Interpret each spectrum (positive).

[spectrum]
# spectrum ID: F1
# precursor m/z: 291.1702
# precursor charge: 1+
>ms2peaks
86.097; 999 C5H12N+ | 116.071; 50 C5H10NO2+ | 120.081; 62 C8H10N+ |
132.081; 187 C9H10N+ | 178.086; 123 C10H12NO2+ | 189.103; 64 C11H13N2O+ |
235.108; 52 C12H15N2O3+ (C4H8 lost) | 291.171; 35 C16H23N2O3+ (precursor)
Assignment: Ion C16H23N2O3+, likely [M+H]+ of C16H22N2O3; structure open. Estimated probability 0.96. tR 161 s.

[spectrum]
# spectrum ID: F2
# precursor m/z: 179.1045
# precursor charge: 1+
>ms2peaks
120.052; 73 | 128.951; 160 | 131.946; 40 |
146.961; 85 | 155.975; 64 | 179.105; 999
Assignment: Unassigned. tR 162 s.

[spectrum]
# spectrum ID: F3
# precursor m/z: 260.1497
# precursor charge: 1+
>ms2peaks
84.045; 339 C4H6NO+ | 85.101; 28 | 86.097; 91 C5H12N+ |
87.100; 48 | 95.086; 515 C7H11+ | 101.079; 25 |
102.055; 310 C4H8NO2+ | 113.096; 48 C7H13O+ | 130.050; 932 C5H8NO3+ |
132.102; 31 | 148.061; 999 C5H10NO4+ | 154.933; 27 |
172.943; 40 | 190.954; 43 | 195.959; 28 |
213.970; 32 | 242.140; 26 | 260.149; 39 C12H22NO5+ (precursor)
Assignment: Ion C12H22NO5+, likely [M+H]+ of C12H21NO5; structure open. Likely class: Carboxylic acids and derivatives. Estimated probability 0.99. tR 170 s.
Chance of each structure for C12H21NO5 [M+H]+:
CC(C)CCCC(=O)NC(CCC(=O)O)C(=O)O (in silico), p=13%
Glu-C7:0, CCCCCCC(=O)NC(CCC(=O)O)C(=O)O (in silico), p=4%
CCC(C)CCC(=O)NC(CCC(=O)O)C(=O)O (in silico), p=3%
other, p=80%

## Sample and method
Source: Bacillus subtilis
Mass spectrometer: Q Exactive
Study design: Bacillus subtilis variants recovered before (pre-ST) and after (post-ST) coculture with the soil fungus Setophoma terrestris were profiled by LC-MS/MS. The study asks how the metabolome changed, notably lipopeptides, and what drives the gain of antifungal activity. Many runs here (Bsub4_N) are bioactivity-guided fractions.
Study: Bacillus-Fungus interaction IV
MassIVE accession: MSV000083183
